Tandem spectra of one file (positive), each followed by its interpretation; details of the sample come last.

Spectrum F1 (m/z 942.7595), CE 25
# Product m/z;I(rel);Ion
621.4905;100;
597.4907;95;C39H65O4+
311.2611;68;C19H35O3+
203.1806;40;C15H23+
81.0708;39;C6H9+
121.1021;35;C9H13+
95.0865;34;C7H11+
133.1019;33;C10H13+
91.0552;32;C7H7+
119.0865;28;C9H11+
93.0707;27;C7H9+
105.0707;26;C8H9+
131.0862;26;C10H11+
107.0862;24;C8H11+
79.0553;23;C6H7+
671.5089;23;C45H67O4+
269.2273;23;
135.1173;23;C10H15+
117.0706;20;C9H9+
109.1020;16;C8H13+
171.1181;16;C13H15+
201.1651;16;C15H21+
145.1019;16;C11H13+
147.1181;16;C11H15+
83.0865;14;C6H11+
185.1333;14;C14H17+
175.1492;13;C13H19+
173.1339;13;C13H17+
157.1021;12;C12H13+
161.1336;11;C12H17+
237.2226;11;C16H29O+
385.2758;11;C25H37O3+
149.1337;11;C11H17+
97.1022;10;C7H13+
199.1495;10;C15H19+
123.1177;10;C9H15+
Call: Lipid: TG 58:11 (C61H96O6, [M+NH4]+). Sum composition; the individual chains are not resolved. Retention time: 15.6 min.

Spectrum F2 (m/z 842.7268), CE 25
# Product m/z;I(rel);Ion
545.4587;100;
571.4747;72;
599.5061;51;
547.4740;32;
573.4903;26;
81.0708;21;C6H9+
95.0865;20;C7H11+
121.1020;14;C9H13+
135.1174;13;C10H15+
109.1020;12;C8H13+
263.2379;9;
123.1176;9;C9H15+
83.0864;8;C6H11+
261.2224;7;
93.0708;7;C7H9+
237.2228;7;C16H29O+
97.1023;6;C7H13+
149.1333;6;C11H17+
107.0862;6;C8H11+
337.2757;5;C21H37O3+
311.2605;5;C19H35O3+
137.1335;4;C10H17+
825.6956;4;
79.0551;4;C6H7+
133.1016;4;C10H13+
163.1492;4;
209.1908;4;
161.1334;4;
147.1179;4;
119.0864;4;
191.1798;3;
111.1178;3;
Call: Level 3: TG 50:5 | C53H92O6 | [M+NH4]+. Retention time: 15.7 min.

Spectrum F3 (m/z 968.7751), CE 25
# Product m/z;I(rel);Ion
647.5066;100;C43H67O4+
623.5066;86;C41H67O4+
337.2749;72;
81.0709;45;C6H9+
95.0865;40;C7H11+
91.0552;39;C7H7+
203.1804;38;C15H23+
119.0863;37;C9H11+
133.1019;32;C10H13+
93.0709;30;C7H9+
105.0708;29;C8H9+
79.0552;26;C6H7+
131.0863;25;C10H11+
121.1021;24;C9H13+
269.2274;22;
109.1021;22;C8H13+
107.0864;21;C8H11+
671.5049;21;
117.0707;19;C9H9+
145.1019;18;C11H13+
147.1175;18;C11H15+
161.1333;17;C12H17+
171.1175;17;C13H15+
135.1176;15;C10H15+
175.1490;14;C13H19+
123.1179;13;C9H15+
185.1334;12;C14H17+
157.1020;12;C12H13+
159.1177;12;C12H15+
201.1647;11;C15H21+
263.2379;11;
287.2376;10;
385.2749;10;
129.0706;10;C10H9+
173.1333;10;C13H17+
143.0862;9;C11H11+
Call: [M+NH4]+ of TG 60:12, C63H98O6 (rule-based lipid annotation). Only the total of carbons and double bonds is known. Retention time: 15.7 min.

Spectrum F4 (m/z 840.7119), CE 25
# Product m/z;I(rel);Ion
495.4433;100;C31H59O4+
567.4414;22;
623.5089;19;C41H67O4+
95.0865;19;C7H11+
109.1021;16;C8H13+
81.0710;12;C6H9+
183.1756;9;C12H23O+
595.4753;9;C39H63O4+
313.2760;8;C19H37O3+
85.1021;8;C6H13+
311.2390;8;C22H31O+
83.0867;7;C6H11+
131.0871;7;C10H11+
293.2287;7;C22H29+
97.1021;6;C7H13+
119.0865;6;C9H11+
93.0708;6;C7H9+
91.0551;6;C7H7+
121.1021;6;C9H13+
239.2380;5;
133.1021;5;C10H13+
123.1178;5;C9H15+
79.0551;5;C6H7+
145.1019;5;C11H13+
171.1183;5;C13H15+
105.0708;5;C8H9+
573.4893;5;
159.1174;4;C12H15+
117.0709;4;C9H9+
161.1335;4;
601.5229;4;
257.2123;4;
201.1659;4;
185.1332;4;
575.5005;4;
199.1495;3;
Call: Lipid: TG 50:6 (C53H90O6, [M+NH4]+). Sum composition; the individual chains are not resolved. Retention time: 15.7 min.

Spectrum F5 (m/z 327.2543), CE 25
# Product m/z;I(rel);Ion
327.2542;100;precursor
95.0864;35;C7H11+
271.2275;27;
81.0708;23;C6H9+
109.1018;23;C8H13+
97.1021;22;C7H13+
98.9851;21;
123.1176;20;C9H15+
225.2227;18;C15H29O+
83.0865;18;C6H11+
217.1965;18;C16H25+
111.1176;17;C8H15+
235.2066;14;
129.0556;13;C6H9O3+
295.2285;13;C18H31O3+
135.1178;12;C10H15+
121.1021;12;C9H13+
89.0607;10;
207.2124;10;C15H27+
133.0869;10;
137.1335;9;C10H17+
277.2159;9;
141.1282;8;C9H17O+
85.1021;8;C6H13+
174.9925;8;
127.1124;8;C8H15O+
161.1336;8;C12H17+
107.0863;8;C8H11+
253.2179;7;C16H29O2+
133.1021;7;C10H13+
165.1291;6;C11H17O+
85.0658;6;C5H9O+
179.1455;6;C12H19O+
113.0969;6;C7H13O+
147.1174;6;C11H15+
285.2075;6;C16H29O4+
Call: Composition C19H35O4+; not identified further. Retention time: 15.7 min.

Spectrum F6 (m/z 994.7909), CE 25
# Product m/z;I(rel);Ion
649.5228;100;C43H69O4+
647.5067;39;C43H67O4+
81.0709;28;C6H9+
697.5220;22;
95.0865;22;C7H11+
93.0709;20;C7H9+
91.0552;20;C7H7+
119.0865;18;C9H11+
131.0863;17;C10H11+
121.1019;16;C9H13+
145.1021;14;C11H13+
117.0707;14;C9H9+
79.0553;14;C6H7+
133.1019;14;C10H13+
107.0863;14;C8H11+
105.0709;13;C8H9+
109.1020;13;C8H13+
159.1177;12;C12H15+
201.1647;11;C15H21+
135.1175;10;C10H15+
337.2761;10;C21H37O3+
147.1176;9;C11H15+
161.1328;9;
173.1335;9;C13H17+
123.1177;8;C9H15+
157.1018;8;C12H13+
129.0709;7;C10H9+
311.2375;7;
185.1339;7;C14H17+
175.1494;7;C13H19+
213.1653;6;C16H21+
293.2280;6;C22H29+
199.1489;6;C15H19+
143.0864;6;C11H11+
171.1176;6;C13H15+
149.1330;6;C11H17+
Call: [M+NH4]+ of TG 62:13, C65H100O6 (rule-based lipid annotation). Only the total of carbons and double bonds is known. Retention time: 15.7 min.

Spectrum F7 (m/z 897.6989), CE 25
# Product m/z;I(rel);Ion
897.6985;100;precursor
643.4731;8;C41H64NaO4+
569.4565;6;
547.4738;4;C33H64NaO4+
351.2307;3;
621.4918;2;
669.4895;2;C43H66NaO4+
595.4721;2;
641.4506;1;
95.0866;1;C7H11+
81.0709;1;C6H9+
617.4590;1;C39H62NaO4+
619.4709;1;
573.4854;1;
135.1176;1;C10H15+
121.1021;1;C9H13+
237.2229;1;C16H29O+
93.0709;1;C7H9+
107.0868;1;C8H11+
97.1023;1;C7H13+
123.1178;1;C9H15+
91.0552;1;C7H7+
83.0867;1;C6H11+
Call: C57H94NaO6+; most likely C57H94O6 as [M+Na]+. No structure assigned. Class: Glycerolipids. Retention time: 15.7 min.

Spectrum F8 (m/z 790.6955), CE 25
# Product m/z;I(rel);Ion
575.5059;100;
517.4269;57;
549.4905;41;C35H65O4+
493.4268;35;
495.4445;24;C31H59O4+
313.2746;23;
95.0866;19;C7H11+
81.0709;17;C6H9+
519.4424;15;
573.4890;12;
337.2764;12;C21H37O3+
109.1023;12;C8H13+
163.1494;12;C12H19+
491.4124;11;C31H55O4+
121.1020;9;C9H13+
123.1179;9;C9H15+
135.1179;9;C10H15+
184.0747;9;
545.4608;8;C35H61O4+
83.0866;8;C6H11+
107.0866;8;C8H11+
239.2388;8;C16H31O+
189.1660;7;C14H21+
85.1024;7;C6H13+
263.2385;7;C18H31O+
93.0708;7;C7H9+
97.1018;7;C7H13+
603.5361;7;
243.2121;7;C18H27+
311.2603;6;C19H35O3+
531.5179;5;C36H67O2+
181.1596;5;C12H21O+
257.2118;5;
237.2222;5;
285.2425;4;
149.1342;4;C11H17+
Call: Lipid: TG 46:3 (C49H88O6, [M+NH4]+). Retention time: 15.7 min.

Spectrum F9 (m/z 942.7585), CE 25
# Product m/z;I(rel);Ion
623.5073;100;C41H67O4+
597.4906;73;C39H65O4+
313.2750;66;
131.0863;36;C10H11+
91.0552;35;C7H7+
95.0864;32;C7H11+
201.1646;30;C15H21+
81.0709;30;C6H9+
119.0864;26;C9H11+
117.0707;24;C9H9+
133.1020;23;C10H13+
93.0709;23;C7H9+
145.1021;23;C11H13+
669.4911;23;C45H65O4+
159.1175;22;C12H15+
105.0708;21;C8H9+
79.0553;21;C6H7+
121.1019;17;C9H13+
109.1021;17;C8H13+
173.1334;16;C13H17+
107.0865;15;C8H11+
171.1177;15;C13H15+
143.0861;14;C11H11+
267.2115;13;
129.0706;13;C10H9+
135.1175;12;C10H15+
185.1331;12;C14H17+
599.5076;11;C39H67O4+
157.1023;11;C12H13+
147.1174;10;C11H15+
161.1334;10;C12H17+
187.1491;10;C14H19+
199.1488;10;C15H19+
83.0865;9;C6H11+
183.1175;9;C14H15+
169.1021;9;C13H13+
Call: C61H100NO6+; most likely C61H96O6 as [M+NH4]+. No structure assigned. Class: Glycerolipids. Retention time: 15.8 min.

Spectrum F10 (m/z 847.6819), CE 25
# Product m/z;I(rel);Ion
847.6819;100;precursor
567.4437;4;
569.4585;4;C35H62NaO4+
619.4717;4;
547.4738;3;C33H64NaO4+
593.4572;3;C37H62NaO4+
545.4613;2;C35H61O4+
95.0863;1;C7H11+
571.4731;1;C35H64NaO4+
597.4896;1;C37H66NaO4+
599.5081;1;
211.9127;1;
81.0708;1;C6H9+
621.4879;1;
595.4758;1;
109.1021;1;C8H13+
93.0708;1;C7H9+
622.6044;1;
161.1333;1;C12H17+
135.1181;1;C10H15+
380.2250;1;
Call: C53H92NaO6+; most likely C53H92O6 as [M+Na]+. No structure assigned. Retention time: 15.8 min.

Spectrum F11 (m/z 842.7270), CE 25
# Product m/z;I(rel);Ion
521.4589;100;C33H61O4+
549.4904;42;C35H65O4+
575.5058;34;
571.4752;32;C37H63O4+
569.4592;29;C37H61O4+
95.0865;25;C7H11+
81.0709;22;C6H9+
203.1810;17;C15H23+
121.1019;16;C9H13+
311.2582;16;
543.4436;15;C35H59O4+
109.1022;14;C8H13+
161.1333;14;C12H17+
269.2273;13;
119.0864;13;C9H11+
597.4923;13;C39H65O4+
135.1174;12;C10H15+
93.0708;11;C7H9+
83.0865;11;C6H11+
313.2750;11;
133.1022;11;C10H13+
123.1176;10;C9H15+
547.4750;10;C35H63O4+
285.2429;10;
287.2383;10;C20H31O+
105.0708;9;C8H9+
91.0551;9;C7H7+
573.4891;8;
97.1023;8;C7H13+
237.2220;8;
545.4597;8;C35H61O4+
601.5179;8;
149.1331;8;C11H17+
339.2921;7;C21H39O3+
241.1968;7;C18H25+
175.1487;7;C13H19+
Call: Level 3: TG 50:5 | C53H92O6 | [M+NH4]+. Only the total of carbons and double bonds is known. Retention time: 15.9 min.

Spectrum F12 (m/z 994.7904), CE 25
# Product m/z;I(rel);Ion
649.5233;100;C43H69O4+
91.0553;18;C7H7+
926.7338;16;C60H96NO6+
95.0863;16;C7H11+
695.5078;15;C47H67O4+
339.2911;14;C21H39O3+
81.0709;14;C6H9+
88.1130;14;
93.0708;14;C7H9+
119.0866;12;C9H11+
79.0553;12;C6H7+
131.0864;11;C10H11+
109.1023;10;C8H13+
121.1018;10;C9H13+
105.0704;10;C8H9+
145.1016;9;C11H13+
117.0707;9;C9H9+
135.1174;9;C10H15+
293.2267;8;
107.0861;8;C8H11+
311.2368;8;
133.1017;7;C10H13+
159.1173;7;C12H15+
83.0864;7;C6H11+
171.1178;7;C13H15+
201.1642;6;
129.0704;6;C10H9+
874.6989;5;C56H92NO6+
185.1329;5;
157.1022;5;C12H13+
211.1491;5;C16H19+
97.1021;5;C7H13+
149.1333;5;C11H17+
227.1800;5;
161.1335;5;C12H17+
265.2540;4;C18H33O+
Call: Best ion formula, uncertain: C65H104NO6+. Retention time: 16.0 min.

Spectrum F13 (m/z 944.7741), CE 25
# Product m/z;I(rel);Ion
599.5064;100;C39H67O4+
81.0709;30;C6H9+
339.2907;30;
95.0864;29;C7H11+
623.5074;26;C41H67O4+
649.5215;24;
93.0707;23;C7H9+
121.1019;22;C9H13+
91.0553;20;C7H7+
109.1019;18;C8H13+
131.0863;18;C10H11+
119.0863;17;C9H11+
107.0865;16;C8H11+
645.4890;16;
79.0552;16;C6H7+
133.1020;15;C10H13+
105.0708;14;C8H9+
135.1176;14;C10H15+
145.1017;13;C11H13+
625.5229;13;C41H69O4+
163.1491;13;C12H19+
117.0707;12;C9H9+
201.1642;12;
159.1174;11;C12H15+
161.1333;11;C12H17+
647.5085;11;C43H67O4+
147.1171;10;C11H15+
171.1179;10;C13H15+
123.1175;10;C9H15+
173.1333;9;C13H17+
83.0864;9;C6H11+
149.1334;9;C11H17+
203.1806;9;C15H23+
337.2752;8;
671.5105;8;C45H67O4+
601.5223;8;C39H69O4+
Call: C61H102NO6+; most likely C61H98O6 as [M+NH4]+. No structure assigned. Retention time: 16.0 min.

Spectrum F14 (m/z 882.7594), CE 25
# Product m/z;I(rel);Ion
585.4903;100;
587.5052;78;
597.4906;67;C39H65O4+
599.5059;32;
81.0708;30;C6H9+
882.7601;29;precursor
95.0864;28;C7H11+
580.5393;26;
581.5460;18;
121.1019;17;C9H13+
601.5194;16;
109.1016;15;C8H13+
583.4738;15;
135.1176;14;C10H15+
123.1175;12;C9H15+
797.6581;11;C50H87NO6+•
261.2222;11;
608.5682;11;C38H74NO4+
149.1329;10;C11H17+
83.0864;10;C6H11+
579.5337;9;
93.0705;9;C7H9+
263.2385;9;C18H31O+
609.5743;9;
107.0862;8;C8H11+
337.2744;8;
79.0552;8;C6H7+
147.1176;7;C11H15+
824.6760;7;
97.1021;7;C7H13+
137.1331;7;C10H17+
865.7266;7;
161.1331;6;C12H17+
175.1489;6;C13H19+
119.0866;6;C9H11+
317.2490;6;
Call: triacylglycerol; TG 53:6; C56H96O6; [M+NH4]+. Sum composition; the individual chains are not resolved. Retention time: 16.0 min.

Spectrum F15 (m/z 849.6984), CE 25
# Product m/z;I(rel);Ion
849.6971;100;precursor
595.4728;13;C37H64NaO4+
573.4905;7;
569.4572;5;C35H62NaO4+
547.4747;3;
95.0866;1;C7H11+
81.0710;1;C6H9+
237.2218;1;C14H30NaO+
109.1024;1;C8H13+
83.0863;1;C6H11+
121.1020;1;C9H13+
135.1178;1;
Call: Best ion formula, uncertain: C53H94NaO6+. Retention time: 16.0 min.

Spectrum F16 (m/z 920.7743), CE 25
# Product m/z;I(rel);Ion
599.5057;100;
623.5060;43;
337.2747;33;
81.0708;22;C6H9+
95.0864;21;C7H11+
203.1802;21;C15H23+
269.2271;14;
133.1019;12;C10H13+
287.2379;12;
109.1020;11;C8H13+
119.0863;11;C9H11+
121.1019;10;C9H13+
263.2376;10;
91.0551;9;C7H7+
93.0707;9;C7H9+
105.0707;9;C8H9+
123.1175;9;C9H15+
147.1174;8;C11H15+
79.0551;7;C6H7+
175.1489;7;C13H19+
107.0864;7;C8H11+
135.1174;7;C10H15+
131.0862;7;C10H11+
161.1331;7;C12H17+
83.0864;5;C6H11+
189.1646;5;C14H21+
163.1487;5;C12H19+
171.1176;5;C13H15+
149.1330;5;C11H17+
185.1333;5;C14H17+
145.1016;4;C11H13+
117.0706;4;C9H9+
137.1331;4;C10H17+
201.1645;4;C15H21+
245.2271;4;
97.1021;4;
Call: [M+NH4]+ of TG 56:8, C59H98O6 (rule-based lipid annotation). Only the total of carbons and double bonds is known. Retention time: 16.0 min.

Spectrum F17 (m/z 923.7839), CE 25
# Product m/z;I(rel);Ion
601.5134;100;C38H67NO4+•
602.5190;85;C38H68NO4+
95.0864;65;C7H11+
600.5091;62;
81.0709;62;C6H9+
109.1019;44;C8H13+
625.5135;43;C40H67NO4+•
626.5194;38;C40H68NO4+
603.5309;38;C41H67N2O+
338.2779;32;
93.0710;27;C7H9+
624.5057;27;C40H66NO4+
337.2754;27;C21H37O3+
604.5322;26;
121.1020;26;C9H13+
123.1179;24;C9H15+
119.0861;23;C9H11+
133.1022;23;C10H13+
339.2856;23;
83.0865;22;C6H11+
578.5226;21;C39H66N2O+•
203.1813;21;C15H23+
91.0550;21;C7H7+
105.0708;20;C8H9+
107.0865;20;C8H11+
79.0553;19;C6H7+
135.1177;19;C10H15+
82.0741;19;
204.1829;18;
97.1021;17;C7H13+
147.1182;17;C11H15+
599.5087;17;C39H67O4+
577.5193;16;C32H69N2O6+
131.0862;16;C10H11+
468.3814;15;
122.0821;15;C4H12NO3+
Call: Composition C58H103N2O6+; not identified further. Another ion of the same compound would help confirm this. Retention time: 16.1 min.

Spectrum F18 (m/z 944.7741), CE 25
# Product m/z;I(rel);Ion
623.5067;100;C41H67O4+
313.2750;77;
599.5066;77;C39H67O4+
203.1804;39;C15H23+
91.0552;36;C7H7+
119.0864;33;C9H11+
95.0865;32;C7H11+
81.0709;30;C6H9+
133.1020;28;C10H13+
105.0708;26;C8H9+
671.5060;26;
131.0862;25;C10H11+
93.0708;24;C7H9+
269.2275;22;
79.0552;19;C6H7+
117.0707;18;C9H9+
121.1020;18;C9H13+
109.1021;18;C8H13+
171.1175;17;C13H15+
145.1021;16;C11H13+
107.0864;16;C8H11+
147.1174;14;C11H15+
201.1646;13;C15H21+
185.1337;12;C14H17+
157.1020;12;C12H13+
876.7186;12;
159.1178;12;C12H15+
385.2762;11;C25H37O3+
287.2379;11;
239.2383;10;C16H31O+
161.1334;10;C12H17+
83.0864;10;C6H11+
129.0707;10;C10H9+
135.1178;10;C10H15+
143.0865;10;C11H11+
123.1175;10;C9H15+
Call: triacylglycerol; TG 58:10; C61H98O6; [M+NH4]+. Only the total of carbons and double bonds is known. Retention time: 16.1 min.

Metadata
Sample origin: Mus musculus
Instrument: Thermo Q Exactive Plus Orbitrap
Genotype: LBP overexpression knock-in (LBP KI/KI)
Material: liver
Method: positive mode, reversed phase C18
Treatment: normal diet
Time: 16 weeks
This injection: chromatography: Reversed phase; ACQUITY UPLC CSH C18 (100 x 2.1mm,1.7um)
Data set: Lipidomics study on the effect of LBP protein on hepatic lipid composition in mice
